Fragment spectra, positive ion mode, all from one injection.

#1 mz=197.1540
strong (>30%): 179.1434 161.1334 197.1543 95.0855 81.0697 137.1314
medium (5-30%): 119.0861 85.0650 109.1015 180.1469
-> Ion formula C12H21O2+; adduct and structure open. Eluted at 4.3 min.
Assigned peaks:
197.1543 = C12H21O2+ (precursor)
179.1434 = C12H19O+ loss of H2O
137.1314 = C10H17+ loss of C2H4O2
119.0861 = C9H11+ loss of C3H10O2
109.1015 = C8H13+ loss of C4H8O2
95.0855 = C7H11+
85.0650 = C5H9O+
81.0697 = C6H9+

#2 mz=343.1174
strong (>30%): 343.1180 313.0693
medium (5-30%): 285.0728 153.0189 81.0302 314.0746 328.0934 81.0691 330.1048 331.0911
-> Likely formula C19H18O6 ([M+H]+, ion C19H19O6+). Eluted at 5.0 min.
Assigned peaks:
343.1180 = C19H19O6+ (precursor)
328.0934 = C18H16O6+•
313.0693 = C17H13O6+ loss of C2H6
153.0189 = C7H5O4+
81.0691 = C6H9+
Structure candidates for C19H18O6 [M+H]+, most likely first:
6-Demethoxytangeretin, COc1ccc(-c2cc(=O)c3c(OC)cc(OC)c(OC)c3o2)cc1, p=0.22
not listed, p=0.78

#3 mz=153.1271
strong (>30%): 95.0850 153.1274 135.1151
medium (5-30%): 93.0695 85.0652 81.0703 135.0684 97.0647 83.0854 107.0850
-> Ion formula C10H17O+; adduct and structure open. Eluted at 5.5 min.
Assigned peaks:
153.1274 = C10H17O+ (precursor)
107.0850 = C8H11+ loss of C2H6O
97.0647 = C6H9O+ loss of C4H8
95.0850 = C7H11+ loss of C3H6O
93.0695 = C7H9+ loss of C3H8O
85.0652 = C5H9O+ loss of C5H8
83.0854 = C6H11+ loss of C4H6O
81.0703 = C6H9+ loss of C4H8O
Structure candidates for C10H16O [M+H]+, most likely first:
Fenchone, CC12CCC(C1)C(C)(C)C2=O, p=0.16
dihydrocarvone, C=C(C)C1CCC(C)C(=O)C1, p=0.13
not listed, p=0.71

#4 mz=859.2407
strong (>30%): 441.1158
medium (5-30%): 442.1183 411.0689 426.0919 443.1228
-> Ion formula C42H44NaO18+; adduct and structure open. Eluted at 5.6 min.

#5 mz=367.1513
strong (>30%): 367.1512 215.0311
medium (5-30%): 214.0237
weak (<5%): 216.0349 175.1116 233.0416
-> Likely formula C20H24O5 ([M+Na]+, ion C20H24NaO5+). Likely class: Coumarins and derivatives. Eluted at 5.6 min.
Assigned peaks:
367.1512 = C20H24NaO5+ (precursor)
233.0416 = C10H10NaO5+
215.0311 = C10H8NaO4+
214.0237 = C10H7NaO4+•
175.1116 = C12H15O+
Structure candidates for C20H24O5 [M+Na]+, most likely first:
COc1cc2ccc(=O)oc2cc1OCC=C(C)CCC=C(C)CO, p=0.08
C=C(C)C(O)CCC(C)=CCOc1cc2oc(=O)ccc2cc1OC, p=0.04
COc1c(OCC=C(C)CCC2OC2(C)C)ccc2ccc(=O)oc12, p=0.03
not listed, p=0.85

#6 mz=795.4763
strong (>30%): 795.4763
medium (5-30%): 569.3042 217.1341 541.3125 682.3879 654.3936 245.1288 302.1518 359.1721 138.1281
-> C41H62N8O8, [M+H]+: CC(C)CC1NC(=O)C(CC(C)C)NC(=O)CNC(=O)CNC(=O)C(Cc2ccccc2)NC(=O)C2CCCN2C(=O)C2CCCN2C(=O)C(CC(C)C)NC1=O or an isomer (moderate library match). Belongs to Organic acids and derivatives / Carboxylic acids and derivatives. Eluted at 5.8 min.
Assigned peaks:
795.4763 = C41H63N8O8+ (precursor)
654.3936 = C34H52N7O6+
569.3042 = C24H41N8O8+
541.3125 = C28H41N6O5+
217.1341 = C13H17N2O+
138.1281 = C9H16N+

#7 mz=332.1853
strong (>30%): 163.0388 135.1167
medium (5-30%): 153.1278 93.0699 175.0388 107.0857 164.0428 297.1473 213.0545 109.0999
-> Likely formula C19H22O4 ([M+NH4]+, ion C19H26NO4+). Eluted at 6.2 min.
Assigned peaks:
297.1473 = C19H21O3+ loss of H2O + NH3
175.0388 = C10H7O3+
163.0388 = C9H7O3+
153.1278 = C10H17O+
135.1167 = C10H15+
107.0857 = C8H11+
93.0699 = C7H9+
Structure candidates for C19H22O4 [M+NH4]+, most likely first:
CC(=CCOc1ccc2ccc(=O)oc2c1)CCC1OC1(C)C, p=0.10
C=C(C)C(O)CCC(C)=CCOc1ccc2ccc(=O)oc2c1, p=0.03
not listed, p=0.87

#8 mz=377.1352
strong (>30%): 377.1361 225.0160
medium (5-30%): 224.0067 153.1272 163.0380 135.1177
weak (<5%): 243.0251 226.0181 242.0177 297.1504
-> Likely formula C21H22O5 ([M+Na]+, ion C21H22NaO5+). Likely class: Coumarins and derivatives. Eluted at 6.2 min.
Assigned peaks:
377.1361 = C21H22NaO5+ (precursor)
243.0251 = C11H8NaO5+
225.0160 = C11H6NaO4+
163.0380 = C9H7O3+
153.1272 = C10H17O+
135.1177 = C10H15+
Structure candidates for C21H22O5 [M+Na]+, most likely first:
CC(=CCOc1c2occc2cc2ccc(=O)oc12)CCC1OC1(C)C, p=0.07
Epoxybergamottin, CC(=CCOc1c2ccoc2cc2oc(=O)ccc12)CCC1OC1(C)C, p=0.07
Lansiumarin C, C=C(C)C(O)CCC(C)=CCOc1c2occc2cc2ccc(=O)oc12, p=0.05
CC(=CCOc1c2occc2cc2ccc(=O)oc12)CCCC1(C)CO1, p=0.03
CC=C(COc1c2ccoc2cc2oc(=O)ccc12)CC(O)C=C(C)C, p=0.03
not listed, p=0.75

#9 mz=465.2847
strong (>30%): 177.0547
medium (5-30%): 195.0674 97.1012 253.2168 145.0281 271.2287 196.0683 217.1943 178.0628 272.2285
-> Ion formula C26H41O7+; adduct and structure open. Eluted at 6.5 min.
Assigned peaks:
253.2168 = C16H29O2+
217.1943 = C16H25+
178.0628 = C10H10O3+•
177.0547 = C10H9O3+
145.0281 = C9H5O2+
97.1012 = C7H13+

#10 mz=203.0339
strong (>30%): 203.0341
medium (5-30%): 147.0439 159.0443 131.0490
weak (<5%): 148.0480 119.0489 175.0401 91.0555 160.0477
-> Ion formula C11H7O4+; adduct and structure open. Likely class: Coumarins and derivatives. Eluted at 6.6 min.
Assigned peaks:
203.0341 = C11H7O4+ (precursor)
159.0443 = C10H7O2+ loss of CO2
147.0439 = C9H7O2+ loss of C2O2
131.0490 = C9H7O+ loss of C2O3
119.0489 = C8H7O+ loss of C3O3

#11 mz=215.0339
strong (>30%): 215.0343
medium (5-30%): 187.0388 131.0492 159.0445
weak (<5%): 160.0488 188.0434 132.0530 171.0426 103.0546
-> Likely formula C12H6O4 ([M+H]+, ion C12H7O4+). Eluted at 6.6 min.
Assigned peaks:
215.0343 = C12H7O4+ (precursor)
187.0388 = C11H7O3+ loss of CO
159.0445 = C10H7O2+ loss of C2O2
131.0492 = C9H7O+ loss of C3O3
Structure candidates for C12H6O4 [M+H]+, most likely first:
pyrano[3,2-h]chromene-2,9-dione, O=c1ccc2ccc3ccc(=O)oc3c2o1, p=0.34
7-oxofuro[3,2-g]chromene-2-carbaldehyde, O=Cc1cc2cc3ccc(=O)oc3cc2o1, p=0.09
4,7-dihydroxyacenaphthylene-1,2-dione, O=C1C(=O)c2cc(O)cc3cc(O)cc1c23, p=0.08
3-(5-oxofuran-2-ylidene)-1-benzofuran-2-one, O=C1C=CC(=C2C(=O)Oc3ccccc32)O1, p=0.07
3,7-dimethylidenefuro[2,3-f][1]benzofuran-2,6-dione, C=C1C(=O)Oc2cc3c(cc21)OC(=O)C3=C, p=0.04
not listed, p=0.38

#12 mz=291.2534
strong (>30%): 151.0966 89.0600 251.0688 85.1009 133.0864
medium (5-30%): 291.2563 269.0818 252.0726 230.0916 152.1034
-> Likely formula C16H34O4 ([M+H]+, ion C16H35O4+). Likely class: Organooxygen compounds. Eluted at 6.7 min.
Assigned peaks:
151.0966 = C6H15O4+
85.1009 = C6H13+
Structure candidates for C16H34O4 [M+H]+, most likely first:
2-[2-(2-decoxyethoxy)ethoxy]ethanol, CCCCCCCCCCOCCOCCOCCO, p=0.15
not listed, p=0.85

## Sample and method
Organism or sample type: Citrus sinensis
Mass spectrometer: maXis 4G
Preparation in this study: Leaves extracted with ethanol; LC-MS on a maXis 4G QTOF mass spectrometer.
Method: maXis 4G LC-MS
Extract: ethanol
Material: leaf
Project: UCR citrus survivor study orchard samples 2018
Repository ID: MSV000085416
